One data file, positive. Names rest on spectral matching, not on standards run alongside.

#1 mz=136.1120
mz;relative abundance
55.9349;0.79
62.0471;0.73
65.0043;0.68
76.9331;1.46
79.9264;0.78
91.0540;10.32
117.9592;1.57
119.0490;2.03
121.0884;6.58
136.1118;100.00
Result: Ion formula C9H14N+; adduct and structure open. RT = 2.0 min.
Peak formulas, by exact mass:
- 91.0540 = C7H7+ (loss of C2H7N)
- 121.0884 = C8H11N+•
- 136.1118 = precursor

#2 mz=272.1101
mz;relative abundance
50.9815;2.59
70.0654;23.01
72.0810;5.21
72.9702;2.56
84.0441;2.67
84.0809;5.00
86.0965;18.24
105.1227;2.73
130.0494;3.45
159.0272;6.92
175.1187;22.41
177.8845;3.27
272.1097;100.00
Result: Ion formula C10H19NNaO6+; adduct and structure open. This ion alone may not settle the call. RT = 0.6 min.
Peak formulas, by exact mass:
- 70.0654 = C4H8N+
- 72.0810 = C4H10N+
- 84.0441 = C4H6NO+ (loss of C6H13NaO5)
- 84.0809 = C5H10N+ (loss of C5H9NaO6)
- 86.0965 = C5H12N+ (loss of C5H7NaO6)
- 130.0494 = C5H8NO3+ (loss of C5H11NaO3)
- 159.0272 = C4H8NaO5+ (loss of C6H11NO)
- 272.1097 = precursor

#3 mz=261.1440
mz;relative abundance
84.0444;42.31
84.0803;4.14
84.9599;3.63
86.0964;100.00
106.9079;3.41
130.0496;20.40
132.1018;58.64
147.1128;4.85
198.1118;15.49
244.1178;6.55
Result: Level 2: gamma-Glutamylleucine | C11H20N2O5 | [M+H]+ | CC(C)CC(N=C(O)CCC(N)C(=O)O)C(=O)O A positional isomer or stereoisomer could give the same spectrum. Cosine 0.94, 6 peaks. RT = 0.8 min.
Peak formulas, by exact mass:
- 84.0444 = C4H6NO+ (loss of C7H15NO4)
- 86.0964 = C5H12N+ (loss of C6H9NO5)
- 130.0496 = C5H8NO3+ (loss of C6H13NO2)
- 132.1018 = C6H14NO2+ (loss of C5H7NO3)
- 198.1118 = C10H16NO3+ (loss of CH5NO2)
- 244.1178 = C11H18NO5+ (loss of NH3)

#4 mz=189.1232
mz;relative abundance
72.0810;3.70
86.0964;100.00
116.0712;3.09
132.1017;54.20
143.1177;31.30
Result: Likely formula C8H16N2O3 ([M+H]+, ion C8H17N2O3+). Likely class: Carboxylic acids and derivatives. RT = 0.6 min.
Peak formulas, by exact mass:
- 86.0964 = C5H12N+ (loss of C3H5NO3)
- 132.1017 = C6H14NO2+ (loss of C2H3NO)
- 143.1177 = C7H15N2O+ (loss of CH2O2)
Ranked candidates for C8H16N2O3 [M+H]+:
- Gly-Ile, CCC(C)C(NC(=O)CN)C(=O)O: 15%
- Gly-Leu, CC(C)CC(NC(=O)CN)C(=O)O: 12%
- something else: 73%

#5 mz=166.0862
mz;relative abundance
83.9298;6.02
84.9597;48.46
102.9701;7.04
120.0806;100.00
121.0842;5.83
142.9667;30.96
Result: Ion formula C9H12NO2+; adduct and structure open. Likely class: Carboxylic acids and derivatives. Possibly formed in the source. RT = 0.8 min.
Peak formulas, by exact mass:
- 120.0806 = C8H10N+ (loss of CH2O2)

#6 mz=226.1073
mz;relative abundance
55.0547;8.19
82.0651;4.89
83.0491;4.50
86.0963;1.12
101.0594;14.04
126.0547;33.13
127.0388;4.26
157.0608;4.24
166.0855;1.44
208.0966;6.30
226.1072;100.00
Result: Tentative composition C11H16NO4+. RT = 0.7 min.
Peak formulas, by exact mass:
- 55.0547 = C4H7+ (loss of C7H9NO4)
- 82.0651 = C5H8N+ (loss of C6H8O4)
- 83.0491 = C5H7O+ (loss of C6H9NO3)
- 101.0594 = C5H9O2+ (loss of C6H7NO2)
- 126.0547 = C6H8NO2+ (loss of C5H8O2)
- 127.0388 = C6H7O3+ (loss of C5H9NO)
- 166.0855 = C9H12NO2+ (loss of C2H4O2)
- 208.0966 = C11H14NO3+ (loss of H2O)
- 226.1072 = precursor
Ranked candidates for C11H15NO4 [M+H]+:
- 5-(3-hydroxy-2-methyl-4-oxo-1-pyridinyl)pentanoic acid, Cc1c(O)c(=O)ccn1CCCCC(=O)O: 35%
- something else: 65%

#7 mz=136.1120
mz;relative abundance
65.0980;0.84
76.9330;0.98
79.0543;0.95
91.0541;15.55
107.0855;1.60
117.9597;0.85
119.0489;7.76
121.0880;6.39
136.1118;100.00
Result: Ion formula C9H14N+; adduct and structure open. RT = 2.4 min.
Peak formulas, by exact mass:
- 79.0543 = C6H7+ (loss of C3H7N)
- 91.0541 = C7H7+ (loss of C2H7N)
- 107.0855 = C8H11+ (loss of CH3N)
- 121.0880 = C8H11N+•
- 136.1118 = precursor

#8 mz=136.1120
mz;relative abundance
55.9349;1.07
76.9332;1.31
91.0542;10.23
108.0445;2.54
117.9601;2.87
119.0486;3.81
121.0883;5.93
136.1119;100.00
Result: Ion formula C9H14N+; adduct and structure open. RT = 0.8 min.
Peak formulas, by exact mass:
- 91.0542 = C7H7+ (loss of C2H7N)
- 121.0883 = C8H11N+•
- 136.1119 = precursor

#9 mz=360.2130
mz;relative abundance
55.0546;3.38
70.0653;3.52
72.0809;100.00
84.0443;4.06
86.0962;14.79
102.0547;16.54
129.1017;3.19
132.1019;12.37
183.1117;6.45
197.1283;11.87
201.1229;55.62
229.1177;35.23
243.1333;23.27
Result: Likely formula C16H29N3O6 ([M+H]+, ion C16H30N3O6+). RT = 2.4 min.
Peak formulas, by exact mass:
- 72.0809 = C4H10N+
- 84.0443 = C4H6NO+
- 86.0962 = C5H12N+
- 102.0547 = C4H8NO2+
- 132.1019 = C6H14NO2+
- 183.1117 = C9H15N2O2+ (loss of C7H15NO4)
- 197.1283 = C10H17N2O2+ (loss of C6H13NO4)
- 201.1229 = C9H17N2O3+ (loss of C7H13NO3)
- 229.1177 = C10H17N2O4+ (loss of C6H13NO2)
- 243.1333 = C11H19N2O4+ (loss of C5H11NO2)

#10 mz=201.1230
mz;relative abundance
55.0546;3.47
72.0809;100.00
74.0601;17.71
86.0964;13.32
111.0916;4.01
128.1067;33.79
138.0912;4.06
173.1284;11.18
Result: Ion formula C9H17N2O3+; adduct and structure open. Likely class: Carboxylic acids and derivatives. RT = 2.4 min.
Peak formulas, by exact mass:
- 72.0809 = C4H10N+ (loss of C5H7NO3)
- 74.0601 = C3H8NO+ (loss of C6H9NO2)
- 86.0964 = C5H12N+ (loss of C4H5NO3)
- 111.0916 = C6H11N2+ (loss of C3H6O3)
- 128.1067 = C7H14NO+ (loss of C2H3NO2)
- 138.0912 = C8H12NO+ (loss of CH5NO2)
- 173.1284 = C8H17N2O2+ (loss of CO)

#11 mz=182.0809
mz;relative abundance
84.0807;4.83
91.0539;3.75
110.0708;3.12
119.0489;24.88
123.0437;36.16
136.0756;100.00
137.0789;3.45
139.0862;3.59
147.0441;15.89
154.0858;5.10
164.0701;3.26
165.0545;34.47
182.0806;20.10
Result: C9H11NO3, seen as [M+H]+. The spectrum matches Tyrosine, NC(Cc1ccc(O)cc1)C(=O)O (MSI level 2). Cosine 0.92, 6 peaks. RT = 0.5 min.
Peak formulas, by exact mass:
- 91.0539 = C7H7+ (loss of C2H5NO3)
- 119.0489 = C8H7O+ (loss of CH5NO2)
- 123.0437 = C7H7O2+ (loss of C2H5NO)
- 136.0756 = C8H10NO+ (loss of CH2O2)
- 147.0441 = C9H7O2+ (loss of H2O + NH3)
- 165.0545 = C9H9O3+ (loss of NH3)
- 182.0806 = precursor

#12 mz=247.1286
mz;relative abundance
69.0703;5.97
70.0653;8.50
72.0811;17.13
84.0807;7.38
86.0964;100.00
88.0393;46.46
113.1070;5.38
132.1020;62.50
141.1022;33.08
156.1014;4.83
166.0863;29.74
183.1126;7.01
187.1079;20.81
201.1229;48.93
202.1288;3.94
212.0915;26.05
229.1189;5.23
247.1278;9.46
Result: aspartylleucine, C10H18N2O5, [M+H]+, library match (level 2). SMILES CC(C)CC(NC(=O)C(N)CC(=O)O)C(=O)O A positional isomer or stereoisomer could give the same spectrum. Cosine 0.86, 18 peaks. RT = 0.6 min.
Peak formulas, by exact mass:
- 69.0703 = C5H9+ (loss of C5H10N2O5)
- 70.0653 = C4H8N+ (loss of C6H11NO5)
- 72.0811 = C4H10N+ (loss of C6H9NO5)
- 84.0807 = C5H10N+ (loss of C5H9NO5)
- 86.0964 = C5H12N+ (loss of C5H7NO5)
- 88.0393 = C3H6NO2+ (loss of C7H13NO3)
- 113.1070 = C6H13N2+ (loss of C4H6O5)
- 132.1020 = C6H14NO2+ (loss of C4H5NO3)
- 141.1022 = C7H13N2O+ (loss of C3H6O4)
- 156.1014 = C8H14NO2+ (loss of C2H5NO3)
- 166.0863 = C9H12NO2+ (loss of CH7NO3)
- 183.1126 = C9H15N2O2+ (loss of CH2O2 + H2O)
- 187.1079 = C8H15N2O3+ (loss of C2H4O2)
- 201.1229 = C9H17N2O3+ (loss of CH2O2)
- 212.0915 = C10H14NO4+ (loss of H2O + NH3)
- 229.1189 = C10H17N2O4+ (loss of H2O)
- 247.1278 = precursor

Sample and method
Organism: Rattus
Mass spectrometer: Q Exactive
Preparation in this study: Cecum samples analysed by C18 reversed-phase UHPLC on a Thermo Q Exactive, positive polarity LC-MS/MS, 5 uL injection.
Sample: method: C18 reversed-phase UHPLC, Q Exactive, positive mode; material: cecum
Project: SEED - Rat Cecum
MassIVE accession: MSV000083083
